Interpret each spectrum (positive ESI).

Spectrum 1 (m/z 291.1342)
291.1339	999	C15H19N2O4+ precursor
274.1072	218	C15H16NO4+ (NH3 lost)
273.1231	196	C15H17N2O3+ (H2O lost)
164.0705	87	C9H10NO2+
182.0810	60	C9H12NO3+
228.1019	43	C14H14NO2+ (CH5NO2 lost)
136.0756	43	C8H10NO+
110.0600	38	C6H8NO+
245.1288	20	C14H17N2O2+ (CH2O2 lost)
218.1047	20
256.0967	20	C15H14NO3+ (H2O + NH3 lost)
229.1335	19	C14H17N2O+ (CH2O3 lost)
214.0864	16	C13H12NO2+ (C2H7NO2 lost)
231.1129	15	C13H15N2O2+ (C2H4O2 lost)
Result: Ion formula C15H19N2O4+; adduct and structure open. RT = 3.1 min

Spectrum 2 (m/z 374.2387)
133.0859	999	C6H13O3+
89.0598	831	C4H9O2+
357.2119	433	C15H33O9+ (NH3 lost)
145.0859	327	C7H13O3+
101.0597	221	C5H9O2+
356.1531	212
356.1161	138
339.1074	131
87.0441	114	C4H7O2+
189.1121	107	C9H17O4+
330.1754	94	C12H28NO9+ (C3H8 lost)
207.1227	92
312.1618	75
357.1119	68
Result: Likely formula C15H32O9 ([M+NH4]+, ion C15H36NO9+). Likely class: Glycerolipids. RT = 3.1 min

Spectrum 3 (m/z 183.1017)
125.0596	999	C7H9O2+ (C3H6O lost)
165.0909	789	C10H13O2+ (H2O lost)
99.0440	718	C5H7O2+ (C5H8O lost)
137.0960	668	C9H13O+ (CH2O2 lost)
123.0803	584	C8H11O+ (C2H4O2 lost)
183.1009	526	C10H15O3+ precursor
165.0545	465
97.0648	420	C6H9O+ (C4H6O2 lost)
93.0699	394	C7H9+ (C3H6O3 lost)
95.0855	370	C7H11+ (C3H4O3 lost)
124.0757	309
155.1066	265	C9H15O2+ (CO lost)
119.0855	238	C9H11+ (CH2O2 + H2O lost)
147.0803	234	C10H11O+ (2 H2O lost)
Result: Ion formula C10H15O3+; adduct and structure open. RT = 3.1 min

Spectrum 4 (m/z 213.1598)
213.1595	999	C11H21N2O2+ precursor
135.1167	865	C10H15+ (CH6N2O2 lost)
195.1490	318	C11H19N2O+ (H2O lost)
109.1011	153	C8H13+
153.1273	143	C10H17O+ (CH4N2O lost)
107.0855	80	C8H11+
87.0553	73	C3H7N2O+
93.0698	56	C7H9+
151.0727	51
95.0855	28
185.0699	22
167.0701	20
127.1116	19
101.0708	19
Result: Ion formula C11H21N2O2+; adduct and structure open. RT = 3.1 min

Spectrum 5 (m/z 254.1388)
180.0654	999	C9H10NO3+ (C4H10O lost)
162.0549	268
236.1277	172	C13H18NO3+ (H2O lost)
136.0757	78	C8H10NO+
208.0960	77	C11H14NO3+ (C2H6O lost)
194.1171	51	C11H16NO2+ (C2H4O2 lost)
236.0908	32
141.1022	20
Result: Likely formula C13H19NO4 ([M+H]+, ion C13H20NO4+). RT = 3.1 min

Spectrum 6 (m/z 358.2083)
358.2082	999	C15H28N5O5+ precursor
114.1025	427	C5H12N3+
200.0916	231	C9H14NO4+
299.1605	81	C14H23N2O5+ (CH5N3 lost)
86.0964	61	C5H12N+
132.0290	57	C4H6NO4+
89.0598	57	C4H9O2+
323.1122	56
340.1189	49
97.0761	49	C5H9N2+
103.0388	48	C4H7O3+
330.2129	47	C14H28N5O4+ (CO lost)
341.1819	42	C15H25N4O5+ (NH3 lost)
130.1592	41	C8H20N+
Result: CC(C)CC(NC(=O)C1OC1C(=O)O)C(=O)NCCCCNC(=N)N or a close isomer (C15H27N5O5, [M+H]+). RT = 3.2 min.
Ranked candidates for C15H27N5O5 [M+H]+: CC(C)CC(NC(=O)C1OC1C(=O)O)C(=O)NCCCCNC(=N)N: 0.25; CCC(C)C(NC(=O)C1OC1C(=O)O)C(=O)NCCCCNC(=N)N (in silico): 0.04; CC(C)CC(NC(=O)C1OC1C(=O)O)C(=O)NCCCCN=CNN: 0.03; not listed: 0.68

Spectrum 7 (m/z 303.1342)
303.1352	999	C16H19N2O4+ precursor
285.1240	97	C16H17N2O3+ (H2O lost)
259.1444	45	C15H19N2O2+ (CO2 lost)
285.0880	43
243.1136	27	C14H15N2O2+ (C2H4O2 lost)
257.1286	24	C15H17N2O2+ (CH2O2 lost)
271.1077	17	C15H15N2O3+ (CH4O lost)
259.1097	15
257.0954	13
241.1317	12
285.1584	11
241.0962	9	C14H13N2O2+ (C2H6O2 lost)
213.1400	9
275.1034	8	C14H15N2O4+ (C2H4 lost)
Result: Ion formula C16H19N2O4+; adduct and structure open. RT = 3.2 min

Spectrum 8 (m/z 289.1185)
289.1193	999	C15H17N2O4+ precursor
271.1081	120	C15H15N2O3+ (H2O lost)
243.1132	48	C14H15N2O2+ (CH2O2 lost)
245.1283	34	C14H17N2O2+ (CO2 lost)
261.1236	23	C14H17N2O3+ (CO lost)
271.1436	22
229.0987	17
112.0757	16	C6H10NO+
132.1020	15
227.1176	13	C14H15N2O+ (CH2O3 lost)
271.0724	12
271.0663	12
215.0843	10
109.0649	10	C7H9O+
Result: Ion formula C15H17N2O4+; adduct and structure open. RT = 3.2 min

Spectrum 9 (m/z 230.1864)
114.0549	999	C5H8NO2+
143.0815	968	C6H11N2O2+ (C5H13N lost)
159.1492	961	C8H19N2O+ (C3H5NO lost)
142.1226	625	C8H16NO+ (C3H8N2O lost)
230.1852	529	C11H24N3O2+ precursor
88.1121	359	C5H14N+
201.1595	120	C10H21N2O2+ (CH3N lost)
212.1765	75	C11H22N3O+ (H2O lost)
141.1387	69	C8H17N2+ (C3H7NO2 lost)
89.0709	56	C3H9N2O+
198.0759	56
213.1597	50	C11H21N2O2+ (NH3 lost)
126.0550	49	C6H8NO2+
183.1492	43	C10H19N2O+ (CH5NO lost)
Result: Likely formula C11H23N3O2 ([M+H]+, ion C11H24N3O2+). Likely class: Carboxylic acids and derivatives. RT = 3.2 min

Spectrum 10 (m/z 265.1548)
265.1554	999	C14H21N2O3+ precursor
120.0807	984	C8H10N+
247.1443	392	C14H19N2O2+ (H2O lost)
177.0544	166	C10H9O3+ (C4H12N2 lost)
219.1495	133	C13H19N2O+ (CH2O2 lost)
247.1102	58
151.0864	43	C8H11N2O+
205.0990	38
136.0952	32
145.0284	30
248.1271	28
118.0863	21
135.0916	21
Result: Likely formula C14H20N2O3 ([M+H]+, ion C14H21N2O3+). Likely class: Carboxylic acids and derivatives. RT = 3.3 min

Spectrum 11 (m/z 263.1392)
263.1399	999	C14H19N2O3+ precursor
231.1129	366	C13H15N2O2+ (CH4O lost)
245.1286	346	C14H17N2O2+ (H2O lost)
245.0664	65
245.0918	64
217.1355	40
187.1231	37	C12H15N2+ (C2H4O3 lost)
217.0972	36	C12H13N2O2+ (C2H6O lost)
235.1078	28	C12H15N2O3+ (C2H4 lost)
203.1201	26
125.0231	21	C6H5O3+
246.1116	15
166.0499	14
120.0805	14
Result: Ion formula C14H19N2O3+; adduct and structure open. RT = 3.3 min

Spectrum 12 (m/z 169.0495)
141.0545	999	C7H9O3+ (CO lost)
169.0495	537	C8H9O4+ precursor
109.0284	340	C6H5O2+ (C2H4O2 lost)
126.0311	205	C6H6O3+•
81.0336	69	C5H5O+ (C3H4O3 lost)
109.0648	62
111.0076	53	C5H3O3+ (C3H6O lost)
111.0440	50	C6H7O2+ (C2H2O2 lost)
154.0260	43
123.0804	33
98.0601	22
151.0753	21
Result: Likely formula C8H8O4 ([M+H]+, ion C8H9O4+). RT = 3.3 min.
Ranked candidates for C8H8O4 [M+H]+: 2,6-Dimethoxyquinone, COC1=CC(=O)C=C(OC)C1=O: 0.30; 2,5-Dimethoxy-1,4-benzoquinone, COC1=CC(=O)C(OC)=CC1=O: 0.17; 4,5-dimethoxycyclohexa-3,5-diene-1,2-dione, COC1=CC(=O)C(=O)C=C1OC: 0.09; 3,5-dimethoxycyclohexa-3,5-diene-1,2-dione, COC1=CC(=O)C(=O)C(OC)=C1: 0.05; not listed: 0.39

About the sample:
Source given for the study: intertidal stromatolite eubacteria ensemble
Mass spectrometer: Q Exactive
Preparation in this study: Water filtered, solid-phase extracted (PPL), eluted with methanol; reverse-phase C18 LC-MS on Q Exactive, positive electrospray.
Setting: stromatolite barrage pool
Material: pool water (dissolved organic matter)
Site: S2
Method: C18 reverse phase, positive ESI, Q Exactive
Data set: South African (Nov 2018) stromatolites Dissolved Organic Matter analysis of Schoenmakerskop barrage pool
